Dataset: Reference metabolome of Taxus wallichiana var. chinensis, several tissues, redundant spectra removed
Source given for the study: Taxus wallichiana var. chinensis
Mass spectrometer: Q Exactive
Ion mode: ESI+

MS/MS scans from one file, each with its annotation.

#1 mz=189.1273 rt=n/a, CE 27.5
(81.0342, 10.4) [C5H5O+] (81.0706, 7.5) [C6H9+] (95.0494, 8.3) [C6H7O+] (95.0860, 8.3) [C7H11+] (105.0702, 13.4) [C8H9+] (107.0859, 15.4) [C8H11+] (119.0857, 13.7) [C9H11+] (133.0649, 17.4) [C9H9O+] (133.1013, 18.1) [C10H13+] (143.0853, 5.3) [C11H11+] (145.1010, 5.7) [C11H13+] (147.0803, 11.2) [C10H11O+] (147.1171, 6.1) [C11H15+] (156.0934, 9.8) [C12H12+•] (161.1325, 11.6) [C12H17+] (171.1168, 15.8) [C13H15+] (174.1035, 5.8) [C12H14O+•] (189.1274, 100.0) [C13H17O+ (precursor)]
Assignment: Ion formula C13H17O+; adduct and structure open. Confidence 1.00.

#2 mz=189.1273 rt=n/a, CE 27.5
(81.0341, 10.7) [C5H5O+] (81.0705, 8.4) [C6H9+] (93.0702, 4.7) [C7H9+] (95.0496, 7.9) [C6H7O+] (95.0860, 9.8) [C7H11+] (105.0703, 13.4) [C8H9+] (107.0858, 15.5) [C8H11+] (109.0649, 5.1) [C7H9O+] (119.0857, 16.8) [C9H11+] (133.0649, 18.9) [C9H9O+] (133.1012, 18.3) [C10H13+] (147.0803, 11.7) [C10H11O+] (147.1167, 8.4) [C11H15+] (156.0933, 9.9) [C12H12+•] (161.1322, 14.0) [C12H17+] (171.1166, 15.3) [C13H15+] (174.1038, 9.6) [C12H14O+•] (189.1273, 100.0) [C13H17O+ (precursor)]
Assignment: Ion formula C13H17O+; adduct and structure open. Confidence 1.00.

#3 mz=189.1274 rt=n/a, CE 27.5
(69.0342, 3.7) [C4H5O+] (91.0548, 3.8) [C7H7+] (105.0703, 13.2) [C8H9+] (119.0857, 24.0) [C9H11+] (131.0856, 8.1) [C10H11+] (133.1013, 11.1) [C10H13+] (143.0853, 11.2) [C11H11+] (145.1011, 12.8) [C11H13+] (147.0803, 15.1) [C10H11O+] (147.1169, 16.1) [C11H15+] (156.0933, 17.5) [C12H12+•] (161.0594, 3.8) (161.0961, 11.0) [C11H13O+] (161.1317, 11.2) [C12H17+] (171.1168, 35.9) [C13H15+] (172.0387, 6.9) (174.1039, 14.8) [C12H14O+•] (189.1273, 100.0) [C13H17O+ (precursor)]
Assignment: Ion formula C13H17O+; adduct and structure open. Confidence 1.00.

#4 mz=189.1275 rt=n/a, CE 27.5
(91.0544, 3.6) [C7H7+] (105.0703, 10.7) [C8H9+] (107.0858, 4.9) [C8H11+] (119.0857, 18.5) [C9H11+] (129.0702, 4.3) [C10H9+] (133.1011, 10.4) [C10H13+] (143.0855, 7.1) [C11H11+] (145.1011, 13.3) [C11H13+] (147.0804, 7.4) [C10H11O+] (147.1169, 15.3) [C11H15+] (156.0933, 30.1) [C12H12+•] (159.1168, 9.6) [C12H15+] (161.0963, 10.0) [C11H13O+] (161.1321, 4.8) [C12H17+] (171.1167, 54.1) [C13H15+] (174.0673, 4.0) (174.1041, 8.9) [C12H14O+•] (189.1272, 100.0) [C13H17O+ (precursor)]
Assignment: Ion formula C13H17O+; adduct and structure open. Confidence 1.00.

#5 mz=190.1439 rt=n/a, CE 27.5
(58.0661, 3.5) (67.0551, 18.9) [C5H7+] (69.0707, 39.2) [C5H9+] (70.0659, 7.9) [C4H8N+] (81.0707, 4.6) [C6H9+] (87.1004, 3.5) (93.0701, 4.6) [C7H9+] (95.0860, 30.0) [C7H11+] (109.1015, 100.0) [C8H13+] (111.1171, 15.7) [C8H15+] (119.0857, 6.6) [C9H11+] (131.0494, 4.4) (136.1120, 6.5) [C9H14N+] (137.0961, 29.5) [C9H13O+] (154.1226, 50.8) [C9H16NO+] (155.1068, 7.1) [C9H15O2+] (172.1331, 65.7) [C9H18NO2+] (190.1437, 31.7) [C9H20NO3+ (precursor)]
Assignment: Likely formula C9H19NO3 ([M+H]+, ion C9H20NO3+). Confidence 0.98.

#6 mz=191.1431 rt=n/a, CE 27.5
(69.0343, 14.6) [C4H5O+] (69.0706, 5.0) [C5H9+] (83.0498, 12.3) [C5H7O+] (105.0702, 7.2) [C8H9+] (107.0859, 20.4) [C8H11+] (119.0857, 5.8) [C9H11+] (121.0646, 3.8) [C8H9O+] (121.1013, 12.1) [C9H13+] (131.0857, 10.1) [C10H11+] (133.1012, 23.4) [C10H13+] (135.0803, 16.1) [C9H11O+] (145.1012, 7.1) [C11H13+] (147.1170, 8.3) [C11H15+] (149.0966, 5.8) [C10H13O+] (149.1325, 5.3) [C11H17+] (158.1089, 5.9) [C12H14+•] (173.1325, 19.4) [C13H17+] (191.1430, 100.0) [C13H19O+ (precursor)]
Assignment: Ion formula C13H19O+; adduct and structure open. Confidence 1.00.

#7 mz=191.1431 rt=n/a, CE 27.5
(81.0705, 9.5) [C6H9+] (95.0494, 9.1) [C6H7O+] (95.0858, 10.8) [C7H11+] (105.0704, 10.5) [C8H9+] (107.0859, 22.6) [C8H11+] (109.0652, 24.5) [C7H9O+] (109.1016, 54.0) [C8H13+] (121.1014, 20.9) [C9H13+] (123.0804, 7.7) [C8H11O+] (131.0857, 25.3) [C10H11+] (133.1012, 28.0) [C10H13+] (135.0804, 64.4) [C9H11O+] (145.1010, 9.2) [C11H13+] (147.1167, 8.4) [C11H15+] (149.0963, 18.2) [C10H13O+] (149.1324, 9.0) [C11H17+] (173.1324, 47.0) [C13H17+] (191.1430, 100.0) [C13H19O+ (precursor)]
Assignment: Ion formula C13H19O+; adduct and structure open. Confidence 1.00.
Possible structures for C13H18O [M+H]+ (probability): 4-(2,6,6-trimethylcyclohex-2-en-1-ylidene)but-3-en-2-one, CC(=O)C=C=C1C(C)=CCCC1(C)C (0.23); 4-(6,6-dimethyl-2-bicyclo[3.1.1]hept-2-enyl)but-3-en-2-one, CC(=O)C=CC1=CCC2CC1C2(C)C (0.08); something else (0.69)

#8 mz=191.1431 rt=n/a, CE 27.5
(69.0342, 7.5) [C4H5O+] (69.0705, 5.2) [C5H9+] (81.0704, 6.7) [C6H9+] (95.0495, 8.3) [C6H7O+] (95.0859, 12.7) [C7H11+] (107.0858, 21.6) [C8H11+] (121.0647, 10.0) [C8H9O+] (121.1014, 16.9) [C9H13+] (131.0852, 8.3) [C10H11+] (133.1011, 8.9) [C10H13+] (135.0804, 13.1) [C9H11O+] (135.1165, 5.8) [C10H15+] (147.1164, 12.8) [C11H15+] (149.0960, 9.5) [C10H13O+] (149.1322, 7.0) [C11H17+] (163.1477, 8.7) [C12H19+] (173.1324, 17.5) [C13H17+] (191.1429, 100.0) [C13H19O+ (precursor)]
Assignment: Ion formula C13H19O+; adduct and structure open. Confidence 1.00.

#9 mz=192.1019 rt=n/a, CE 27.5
(72.0452, 100.0) [C3H6NO+] (74.0609, 7.1) [C3H8NO+] (91.0549, 5.4) [C7H7+] (119.0494, 8.8) [C8H7O+] (192.1029, 5.9) [C11H14NO2+ (precursor)]
Assignment: Ion formula C11H14NO2+; adduct and structure open. Confidence 0.99.

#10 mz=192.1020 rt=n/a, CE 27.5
(74.0607, 11.5) [C3H8NO+] (91.0548, 40.5) [C7H7+] (117.0574, 10.6) [C8H7N+•] (119.0493, 40.5) [C8H7O+] (132.0809, 92.5) [C9H10N+] (150.0913, 100.0) [C9H12NO+] (151.0980, 4.6) (192.1017, 40.0) [C11H14NO2+ (precursor)]
Assignment: Ion formula C11H14NO2+; adduct and structure open. Likely class: Pyridines and derivatives. Confidence 1.00.

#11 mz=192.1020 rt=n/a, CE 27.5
(72.0452, 8.6) [C3H6NO+] (74.0608, 10.5) [C3H8NO+] (91.0548, 32.5) [C7H7+] (117.0576, 7.3) (119.0493, 33.2) [C8H7O+] (132.0808, 79.5) [C9H10N+] (150.0913, 100.0) [C9H12NO+] (192.1027, 37.2) [C11H14NO2+ (precursor)]
Assignment: Ion formula C11H14NO2+; adduct and structure open. Likely class: Pyridines and derivatives. Confidence 1.00.

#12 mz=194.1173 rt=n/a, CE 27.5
(79.0549, 7.0) [C6H7+] (107.0495, 100.0) [C7H7O+] (149.0597, 9.2) [C9H9O2+] (179.0851, 3.6) (194.1193, 13.5) [C11H16NO2+ (precursor)]
Assignment: Ion formula C11H16NO2+; adduct and structure open. Confidence 1.00.

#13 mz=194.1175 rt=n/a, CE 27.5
(79.0549, 6.4) [C6H7+] (107.0495, 100.0) [C7H7O+] (149.0598, 10.5) [C9H9O2+] (194.1176, 13.4) [C11H16NO2+ (precursor)]
Assignment: Ion formula C11H16NO2+; adduct and structure open. Confidence 0.99.

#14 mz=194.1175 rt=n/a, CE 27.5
(79.0550, 6.1) [C6H7+] (107.0495, 100.0) [C7H7O+] (149.0598, 10.3) [C9H9O2+] (194.1186, 11.9) [C11H16NO2+ (precursor)]
Assignment: Ion formula C11H16NO2+; adduct and structure open. Confidence 0.99.

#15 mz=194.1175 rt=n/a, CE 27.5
(79.0549, 5.3) [C6H7+] (107.0495, 100.0) [C7H7O+] (149.0596, 9.9) [C9H9O2+] (194.1176, 12.7) [C11H16NO2+ (precursor)]
Assignment: Ion formula C11H16NO2+; adduct and structure open. Confidence 0.99.

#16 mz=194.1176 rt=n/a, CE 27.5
(79.0549, 4.5) [C6H7+] (107.0496, 100.0) [C7H7O+] (149.0600, 9.9) [C9H9O2+] (194.1183, 14.6) [C11H16NO2+ (precursor)]
Assignment: Ion formula C11H16NO2+; adduct and structure open. Confidence 1.00.

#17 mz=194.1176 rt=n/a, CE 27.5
(79.0549, 6.4) [C6H7+] (107.0496, 100.0) [C7H7O+] (149.0597, 10.7) [C9H9O2+] (194.1179, 15.9) [C11H16NO2+ (precursor)]
Assignment: Ion formula C11H16NO2+; adduct and structure open. Confidence 1.00.

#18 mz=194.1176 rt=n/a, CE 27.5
(120.0809, 3.4) (121.0650, 100.0) [C8H9O+] (194.1175, 2.9) [C11H16NO2+ (precursor)]
Assignment: Ion formula C11H16NO2+; adduct and structure open. Confidence 0.99.

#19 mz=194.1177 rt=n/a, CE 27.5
(79.0549, 6.6) [C6H7+] (107.0496, 100.0) [C7H7O+] (149.0597, 10.3) [C9H9O2+] (194.1176, 15.1) [C11H16NO2+ (precursor)]
Assignment: Ion formula C11H16NO2+; adduct and structure open. Confidence 1.00.

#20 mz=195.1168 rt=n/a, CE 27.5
(81.0341, 9.8) (109.0288, 5.6) (153.0698, 4.2) [C12H9+] (155.0852, 1.4) (165.0697, 33.9) [C13H9+] (166.0771, 1.7) (167.0854, 10.8) [C13H11+] (179.0854, 5.3) [C14H11+] (180.0932, 45.2) [C14H12+•] (195.1168, 100.0) [C15H15+ (precursor)]
Assignment: Ion formula C15H15+; adduct and structure open. Confidence 1.00.

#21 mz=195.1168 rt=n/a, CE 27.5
(67.0551, 1.3) (71.9410, 1.8) (81.0342, 28.3) (85.0289, 2.1) (93.0706, 1.3) (107.0497, 1.7) (108.0529, 4.6) (109.0288, 17.3) (112.9670, 1.9) (135.1163, 1.7) (152.0620, 4.2) [C12H8+•] (153.0698, 5.4) [C12H9+] (165.0699, 28.6) [C13H9+] (166.0774, 2.3) (167.0856, 16.3) [C13H11+] (179.0853, 1.9) [C14H11+] (180.0933, 35.7) [C14H12+•] (195.1169, 100.0) [C15H15+ (precursor)]
Assignment: Ion formula C15H15+; adduct and structure open. Confidence 1.00.

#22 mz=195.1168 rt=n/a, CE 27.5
(81.0344, 0.6) (153.0699, 4.6) [C12H9+] (155.0847, 0.7) (165.0698, 18.2) [C13H9+] (166.0779, 2.2) (167.0855, 5.4) [C13H11+] (179.0855, 3.3) [C14H11+] (180.0933, 26.4) [C14H12+•] (195.1169, 100.0) [C15H15+ (precursor)]
Assignment: Ion formula C15H15+; adduct and structure open. Confidence 1.00.

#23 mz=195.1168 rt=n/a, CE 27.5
(57.0707, 1.1) (71.9411, 1.2) (81.0342, 6.7) (109.0286, 5.4) (112.9666, 4.9) (152.0623, 0.9) (153.0697, 5.1) [C12H9+] (153.9786, 1.1) (155.0853, 2.4) [C12H11+] (165.0698, 24.3) [C13H9+] (166.0774, 2.9) (167.0855, 11.8) [C13H11+] (179.0850, 1.2) (180.0932, 35.2) [C14H12+•] (195.1168, 100.0) [C15H15+ (precursor)]
Assignment: Ion formula C15H15+; adduct and structure open. Confidence 1.00.

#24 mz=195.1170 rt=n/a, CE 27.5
(81.0343, 3.1) (109.0287, 2.4) (112.9670, 1.6) (130.9627, 1.1) (153.0697, 3.5) [C12H9+] (153.9784, 0.6) (165.0699, 17.3) [C13H9+] (166.0781, 2.3) (167.0855, 5.9) [C13H11+] (179.0857, 2.5) [C14H11+] (180.0933, 25.8) [C14H12+•] (193.1010, 1.0) (195.1169, 100.0) [C15H15+ (precursor)]
Assignment: Ion formula C15H15+; adduct and structure open. Confidence 1.00.

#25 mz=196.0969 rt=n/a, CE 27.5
(91.0548, 100.0) [C7H7+] (103.0547, 3.0) (119.0493, 15.1) [C8H7O+] (120.0810, 20.8) [C8H10N+] (196.0970, 10.4) [C10H14NO3+ (precursor)]
Assignment: Ion formula C10H14NO3+; adduct and structure open. Confidence 1.00.

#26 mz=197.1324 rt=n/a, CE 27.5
(70.9587, 2.2) (111.9848, 6.1) (132.9583, 10.2) (141.0698, 3.0) [C11H9+] (142.0775, 1.1) (150.9689, 5.0) (154.0778, 1.5) (155.0853, 33.5) [C12H11+] (155.9742, 9.4) (156.0934, 16.4) [C12H12+•] (157.1010, 4.3) [C12H13+] (167.0856, 7.3) [C13H11+] (168.0934, 1.2) (169.1011, 30.1) [C13H13+] (173.9854, 3.1) (182.1090, 28.3) [C14H14+•] (195.1170, 1.5) (197.1326, 100.0) [C15H17+ (precursor)]
Assignment: Ion formula C15H17+; adduct and structure open. Confidence 1.00.

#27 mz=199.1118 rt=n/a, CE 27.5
(69.0341, 2.2) [C4H5O+] (102.0917, 0.9) (128.0621, 2.6) [C10H8+•] (129.0699, 1.5) [C10H9+] (143.0856, 18.3) [C11H11+] (153.0706, 1.3) [C12H9+] (155.0853, 0.8) [C12H11+] (156.0935, 2.2) [C12H12+•] (157.0645, 1.3) [C11H9O+] (157.1017, 2.7) [C12H13+] (158.1538, 7.1) (165.0698, 2.0) [C13H9+] (166.0777, 7.7) [C13H10+•] (171.0810, 4.1) [C12H11O+] (171.1168, 7.1) [C13H15+] (181.1012, 18.6) [C14H13+] (184.0880, 8.9) [C13H12O+•] (199.1118, 100.0) [C14H15O+ (precursor)]
Assignment: Ion formula C14H15O+; adduct and structure open. Confidence 1.00.

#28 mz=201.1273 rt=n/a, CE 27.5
(81.0706, 8.9) [C6H9+] (93.0705, 9.7) [C7H9+] (95.0862, 9.5) [C7H11+] (105.0702, 11.6) [C8H9+] (107.0859, 8.9) [C8H11+] (119.0857, 21.0) [C9H11+] (131.0856, 34.1) [C10H11+] (133.1011, 24.6) [C10H13+] (143.0852, 9.9) [C11H11+] (145.1012, 61.6) [C11H13+] (158.1089, 25.1) [C12H14+•] (159.0808, 11.2) [C11H11O+] (159.1167, 41.4) [C12H15+] (172.0878, 11.5) [C12H12O+•] (173.0964, 13.4) [C12H13O+] (173.1324, 100.0) [C13H17+] (186.1040, 38.2) [C13H14O+•] (201.1274, 98.6) [C14H17O+ (precursor)]
Assignment: Ion formula C14H17O+; adduct and structure open. Confidence 0.99.
Possible structures for C14H18O2 [M+H-H2O]+ (probability): Pterosin B, Cc1cc2c(c(C)c1CCO)C(=O)C(C)C2 (0.06); CC1=C2CC(C)(C)C=C2C(=O)C(O)C12CC2 (0.04); something else (0.90)

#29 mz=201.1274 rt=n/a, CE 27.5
(67.0549, 8.3) [C5H7+] (93.0704, 9.5) [C7H9+] (95.0859, 28.7) [C7H11+] (109.1016, 15.7) [C8H13+] (119.0857, 20.0) [C9H11+] (131.0855, 23.9) [C10H11+] (133.1012, 21.3) [C10H13+] (137.0961, 17.2) [C9H13O+] (143.0853, 8.5) [C11H11+] (145.1012, 28.7) [C11H13+] (158.1088, 27.4) [C12H14+•] (159.0802, 10.8) [C11H11O+] (159.1168, 13.9) [C12H15+] (172.0882, 11.7) [C12H12O+•] (173.0963, 14.9) [C12H13O+] (173.1324, 100.0) [C13H17+] (186.1038, 30.6) [C13H14O+•] (201.1272, 92.2) [C14H17O+ (precursor)]
Assignment: Ion formula C14H17O+; adduct and structure open. Confidence 1.00.
